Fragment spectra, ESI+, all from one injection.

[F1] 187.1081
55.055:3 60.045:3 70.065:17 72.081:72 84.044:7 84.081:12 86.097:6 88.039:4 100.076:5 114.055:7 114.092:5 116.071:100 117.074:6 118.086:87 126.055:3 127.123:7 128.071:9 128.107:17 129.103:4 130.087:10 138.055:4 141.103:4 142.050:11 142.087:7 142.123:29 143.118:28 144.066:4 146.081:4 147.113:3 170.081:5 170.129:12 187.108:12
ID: The ion is C8H15N2O3+. Possibly formed in the source. RT 20 s.
Peak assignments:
  187.108 precursor
  170.081 C8H12NO3+ loss of NH3
  143.118 C7H15N2O+ loss of CO2
  142.087 C7H12NO2+ loss of CH3NO
  142.050 C6H8NO3+ loss of C2H7N
  130.087 C6H12NO2+ loss of C2H3NO
  128.107 C7H14NO+ loss of CHNO2
  128.071 C6H10NO2+ loss of C2H5NO
  118.086 C5H12NO2+ loss of C3H3NO
  116.071 C5H10NO2+ loss of C3H5NO
  114.092 C6H12NO+ loss of C2H3NO2
  114.055 C5H8NO2+ loss of C3H7NO
  100.076 C5H10NO+ loss of C3H5NO2
  88.039 C3H6NO2+ loss of C5H9NO
  86.097 C5H12N+
  84.081 C5H10N+
  84.044 C4H6NO+
  72.081 C4H10N+
  70.065 C4H8N+

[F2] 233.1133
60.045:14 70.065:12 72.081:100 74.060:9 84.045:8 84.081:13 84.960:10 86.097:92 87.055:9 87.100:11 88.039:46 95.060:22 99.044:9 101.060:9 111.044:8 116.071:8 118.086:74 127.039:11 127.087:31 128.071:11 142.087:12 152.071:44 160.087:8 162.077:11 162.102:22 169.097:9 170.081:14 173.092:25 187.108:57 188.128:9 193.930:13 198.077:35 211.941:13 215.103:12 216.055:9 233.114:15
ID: Ion C9H17N2O5+, likely [M+H]+ of C9H16N2O5; structure open. Class: Carboxylic acids and derivatives. RT 23 s.
Peak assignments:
  233.114 precursor
  215.103 C9H15N2O4+ loss of H2O
  198.077 C9H12NO4+ loss of H2O + NH3
  187.108 C8H15N2O3+ loss of CH2O2
  173.092 C7H13N2O3+ loss of C2H4O2
  170.081 C8H12NO3+ loss of CH5NO2
  169.097 C8H13N2O2+ loss of CH2O2 + H2O
  162.077 C6H12NO4+ loss of C3H5NO
  152.071 C8H10NO2+ loss of CH7NO3
  142.087 C7H12NO2+ loss of C2H5NO3
  128.071 C6H10NO2+
  127.087 C6H11N2O+
  127.039 C6H7O3+
  118.086 C5H12NO2+
  116.071 C5H10NO2+
  111.044 C6H7O2+
  101.060 C5H9O2+
  99.044 C5H7O2+
  95.060 C5H7N2+
  88.039 C3H6NO2+
  87.055 C3H7N2O+
  86.097 C5H12N+
  84.081 C5H10N+
  84.045 C4H6NO+
  74.060 C3H8NO+
  72.081 C4H10N+
  70.065 C4H8N+
  60.045 C2H6NO+
Structure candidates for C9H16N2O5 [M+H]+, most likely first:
  18% Aspartyl-Valine, CC(C)C(NC(=O)C(N)CC(=O)O)C(=O)O
  82% other

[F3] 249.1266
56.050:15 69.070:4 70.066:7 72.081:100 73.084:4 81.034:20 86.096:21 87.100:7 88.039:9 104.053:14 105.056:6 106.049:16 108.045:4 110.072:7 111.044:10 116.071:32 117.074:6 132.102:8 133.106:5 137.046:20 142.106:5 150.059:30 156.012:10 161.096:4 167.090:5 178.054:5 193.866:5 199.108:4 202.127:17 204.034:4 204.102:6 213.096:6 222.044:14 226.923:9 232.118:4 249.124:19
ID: Ion C10H21N2O3S+, likely [M+H]+ of C10H20N2O3S; structure open. RT 33 s.
Peak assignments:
  199.108 C9H15N2O3+ loss of CH6S
  178.054 C6H12NO3S+ loss of C4H9N
  150.059 C5H12NO2S+ loss of C5H9NO
  133.106 C7H17S+
  132.102 C6H14NO2+
  116.071 C5H10NO2+
  111.044 C6H7O2+
  108.045 C6H6NO+
  104.053 C4H10NS+
  88.039 C3H6NO2+
  86.096 C5H12N+
  81.034 C5H5O+
  72.081 C4H10N+
  70.066 C4H8N+
  69.070 C5H9+
  56.050 C3H6N+

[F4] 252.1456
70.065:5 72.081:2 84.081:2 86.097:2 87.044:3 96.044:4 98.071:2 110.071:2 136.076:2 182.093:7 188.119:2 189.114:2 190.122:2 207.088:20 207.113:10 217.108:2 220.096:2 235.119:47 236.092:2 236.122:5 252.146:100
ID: Ion C11H18N5O2+, likely [M+NH4]+ of C11H14N4O2; structure open. RT 35 s.
Peak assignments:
  252.146 precursor
  235.119 C11H15N4O2+ loss of NH3
  207.088 C9H11N4O2+ loss of C2H7N
  189.114 C10H13N4+ loss of CH5NO2
  182.093 C8H12N3O2+ loss of C3H6N2
  136.076 C8H10NO+
  98.071 C4H8N3+
  96.044 C5H6NO+
  87.044 C4H7O2+
  86.097 C5H12N+
  70.065 C4H8N+

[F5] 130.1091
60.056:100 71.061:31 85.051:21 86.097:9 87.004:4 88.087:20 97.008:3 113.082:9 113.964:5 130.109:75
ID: Ion C4H12N5+, likely [M+H]+ of C4H11N5; structure open. Class: Organonitrogen compounds. RT 37 s.
Peak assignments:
  130.109 precursor
  113.082 C4H9N4+ loss of NH3
  88.087 C3H10N3+ loss of CH2N2
  71.061 C3H7N2+ loss of CH5N3

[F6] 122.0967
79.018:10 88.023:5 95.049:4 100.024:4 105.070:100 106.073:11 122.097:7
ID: The ion is C8H12N+. Class: Benzene and substituted derivatives. RT 40 s.
Peak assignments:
  122.097 precursor
  105.070 C8H9+ loss of NH3

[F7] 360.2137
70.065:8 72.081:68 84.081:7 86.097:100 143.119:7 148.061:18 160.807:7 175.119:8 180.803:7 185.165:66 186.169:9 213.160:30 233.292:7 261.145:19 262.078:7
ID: Ion C16H30N3O6+, likely [M+H]+ of C16H29N3O6; structure open. Class: Polypeptides. RT 44 s.
Peak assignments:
  261.145 C11H21N2O5+ loss of C5H9NO
  213.160 C11H21N2O2+
  185.165 C10H21N2O+
  148.061 C5H10NO4+
  143.119 C7H15N2O+
  86.097 C5H12N+
  84.081 C5H10N+
  72.081 C4H10N+
  70.065 C4H8N+
Structure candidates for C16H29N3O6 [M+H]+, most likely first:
  48% Ile-Val-Glu, CCC(C)C(N)C(=O)NC(C(=O)NC(CCC(=O)O)C(=O)O)C(C)C
  6% Leu-Val-Glu, CC(C)CC(N)C(=O)NC(C(=O)NC(CCC(=O)O)C(=O)O)C(C)C
  4% Val-Ile-Glu, CCC(C)C(NC(=O)C(N)C(C)C)C(=O)NC(CCC(=O)O)C(=O)O
  42% other

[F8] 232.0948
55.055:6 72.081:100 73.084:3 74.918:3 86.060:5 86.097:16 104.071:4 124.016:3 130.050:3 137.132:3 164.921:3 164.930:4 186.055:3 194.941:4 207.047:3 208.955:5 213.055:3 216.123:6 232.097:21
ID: The ion is C11H15NNaO3+. Another ion of the same compound would help confirm this. RT 71 s.
Peak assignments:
  232.097 precursor
  86.097 C5H12N+
  86.060 C4H8NO+
  72.081 C4H10N+
  55.055 C4H7+

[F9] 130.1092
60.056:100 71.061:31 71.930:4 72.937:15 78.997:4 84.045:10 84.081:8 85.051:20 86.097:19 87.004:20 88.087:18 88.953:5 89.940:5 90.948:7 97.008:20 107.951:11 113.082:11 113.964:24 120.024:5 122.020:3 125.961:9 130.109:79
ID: Ion C4H12N5+, likely [M+H]+ of C4H11N5; structure open. Class: Organonitrogen compounds. RT 79 s.
Peak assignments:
  130.109 precursor
  113.082 C4H9N4+ loss of NH3
  88.087 C3H10N3+ loss of CH2N2
  71.061 C3H7N2+ loss of CH5N3

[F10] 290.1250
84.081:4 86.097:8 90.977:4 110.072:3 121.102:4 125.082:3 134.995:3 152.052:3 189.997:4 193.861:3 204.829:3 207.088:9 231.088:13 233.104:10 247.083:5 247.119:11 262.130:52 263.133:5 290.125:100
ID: Best ion formula, uncertain: C13H16N5O3+. RT 122 s.
Peak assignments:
  290.125 precursor
  262.130 C12H16N5O2+ loss of CO
  247.119 C12H15N4O2+ loss of HNCO
  247.083 C11H11N4O3+ loss of C2H5N
  233.104 C11H13N4O2+ loss of C2H3NO
  231.088 C11H11N4O2+ loss of C2H5NO
  207.088 C9H11N4O2+ loss of C4H5NO
  125.082 C5H9N4+
  121.102 C9H13+
  110.072 C5H8N3+
  86.097 C5H12N+
  84.081 C5H10N+

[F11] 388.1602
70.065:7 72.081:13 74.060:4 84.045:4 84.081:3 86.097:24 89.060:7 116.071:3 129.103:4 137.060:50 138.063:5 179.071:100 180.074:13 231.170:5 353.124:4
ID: The ion is C17H26NO9+. Class: Organooxygen compounds. RT 130 s.
Peak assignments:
  179.071 C10H11O3+
  137.060 C8H9O2+
  89.060 C4H9O2+

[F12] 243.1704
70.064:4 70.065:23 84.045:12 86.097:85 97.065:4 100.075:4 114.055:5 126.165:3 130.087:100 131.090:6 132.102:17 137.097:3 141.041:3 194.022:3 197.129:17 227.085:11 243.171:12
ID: Ion C12H23N2O3+, likely [M+H]+ of C12H22N2O3; structure open. Class: Carboxylic acids and derivatives. RT 140 s.
Peak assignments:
  243.171 precursor
  197.129 C10H17N2O2+ loss of C2H6O
  132.102 C6H14NO2+
  130.087 C6H12NO2+
  114.055 C5H8NO2+
  97.065 C6H9O+
  86.097 C5H12N+
  84.045 C4H6NO+
  70.065 C4H8N+

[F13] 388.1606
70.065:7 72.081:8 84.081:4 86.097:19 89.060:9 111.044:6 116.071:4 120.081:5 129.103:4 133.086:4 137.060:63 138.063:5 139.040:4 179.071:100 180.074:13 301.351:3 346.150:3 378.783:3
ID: Ion C17H26NO9+, likely [M+NH4]+ of C17H22O9; structure open. Class: Organooxygen compounds. RT 150 s.
Peak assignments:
  179.071 C10H11O3+
  139.040 C7H7O3+
  137.060 C8H9O2+
  111.044 C6H7O2+
  89.060 C4H9O2+

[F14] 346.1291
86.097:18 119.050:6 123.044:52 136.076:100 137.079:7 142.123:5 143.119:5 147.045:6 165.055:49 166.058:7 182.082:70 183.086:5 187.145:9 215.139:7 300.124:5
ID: The ion is C18H20NO6+. Class: Carboxylic acids and derivatives. RT 156 s.
Peak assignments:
  300.124 C17H18NO4+ loss of CH2O2
  182.082 C9H12NO3+
  165.055 C9H9O3+
  147.045 C9H7O2+
  136.076 C8H10NO+
  123.044 C7H7O2+
  119.050 C8H7O+
  86.097 C5H12N+

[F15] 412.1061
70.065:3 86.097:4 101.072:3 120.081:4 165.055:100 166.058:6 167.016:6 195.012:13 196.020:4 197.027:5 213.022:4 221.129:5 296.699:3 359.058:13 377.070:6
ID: Ion C18H22NO8S+, likely [M+NH4]+ of C18H18O8S; structure open. RT 172 s.
Peak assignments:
  377.070 C18H17O7S+ loss of H2O + NH3
  359.058 C18H15O6S+ loss of 2 H2O + NH3
  197.027 C9H9O3S+
  195.012 C9H7O3S+
  167.016 C8H7O2S+
  165.055 C9H9O3+

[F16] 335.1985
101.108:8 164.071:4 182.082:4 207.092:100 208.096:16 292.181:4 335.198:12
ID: Ion C19H23N6+, likely [M+H]+ of C19H22N6; structure open. Class: Benzene and substituted derivatives. RT 185 s.
Peak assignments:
  335.198 precursor
  207.092 C14H11N2+
  101.108 C5H13N2+
Structure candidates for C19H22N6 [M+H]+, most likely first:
  29% CCCCC(N)=NCc1ccc(-c2ccccc2-c2nn[nH]n2)cc1
  17% CN1CCN(Cc2ccc(-c3ccccc3-c3nn[nH]n3)cc2)CC1
  54% other

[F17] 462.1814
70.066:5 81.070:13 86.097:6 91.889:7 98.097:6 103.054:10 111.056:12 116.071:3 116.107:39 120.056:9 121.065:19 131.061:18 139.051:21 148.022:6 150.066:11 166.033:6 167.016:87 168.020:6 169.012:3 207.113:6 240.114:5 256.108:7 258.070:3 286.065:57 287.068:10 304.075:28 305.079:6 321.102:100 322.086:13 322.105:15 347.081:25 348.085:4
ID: Ion C21H28N5O5S+, likely [M+H]+ of C21H27N5O5S; structure open. Class: Benzene and substituted derivatives. RT 187 s.
Peak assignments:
  347.081 C15H15N4O4S+
  322.086 C14H16N3O4S+
  321.102 C14H17N4O3S+
  304.075 C14H14N3O3S+
  286.065 C14H12N3O2S+
  207.113 C11H15N2O2+
  167.016 C8H7O2S+
  166.033 C8H8NOS+
  150.066 C7H8N3O+
  148.022 C8H6NS+
  139.051 C6H7N2O2+
  131.061 C8H7N2+
  121.065 C8H9O+
  120.056 C6H6N3+
  116.107 C6H14NO+
  111.056 C5H7N2O+
  103.054 C8H7+
  98.097 C6H12N+
  86.097 C5H12N+
  81.070 C6H9+
  70.066 C4H8N+
Structure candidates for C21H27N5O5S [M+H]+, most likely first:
  48% 4-trans-Hydroxyglipizide, Cc1cnc(C(=O)NCCc2ccc(S(=O)(=O)NC(=O)NC3CCC(O)CC3)cc2)cn1
  16% 3-cis-Hydroxyglipizide, Cc1cnc(C(=O)NCCc2ccc(S(=O)(=O)NC(=O)NC3CCCC(O)C3)cc2)cn1
  36% other

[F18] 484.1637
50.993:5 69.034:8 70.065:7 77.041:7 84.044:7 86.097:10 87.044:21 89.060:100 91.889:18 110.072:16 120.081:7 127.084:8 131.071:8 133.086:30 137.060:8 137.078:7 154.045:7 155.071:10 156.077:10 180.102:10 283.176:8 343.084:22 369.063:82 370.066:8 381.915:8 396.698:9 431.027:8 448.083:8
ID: Ion C21H27N5NaO5S+, likely [M+Na]+ of C21H27N5O5S; structure open. Another ion of the same compound would help confirm this. RT 187 s.
Peak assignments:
  369.063 C15H14N4NaO4S+
  343.084 C14H16N4NaO3S+
  180.102 C10H14NO2+
  156.077 C6H10N3O2+
  155.071 C8H11O3+
  137.060 C8H9O2+
  131.071 C6H11O3+
  127.084 C4H12N2NaO+
  120.081 C8H10N+
  110.072 C5H8N3+
  87.044 C4H7O2+
  86.097 C5H12N+
  84.044 C4H6NO+
  77.041 C3H9S+
  70.065 C4H8N+
  69.034 C4H5O+

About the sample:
Organism or sample type: Homo sapiens
Mass spectrometer: Q Exactive
Preparation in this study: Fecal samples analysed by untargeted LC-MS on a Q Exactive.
Clinical group: inflammatory bowel disease
Material: feces
Title: IBD Stool Samples Metabolomics
Repository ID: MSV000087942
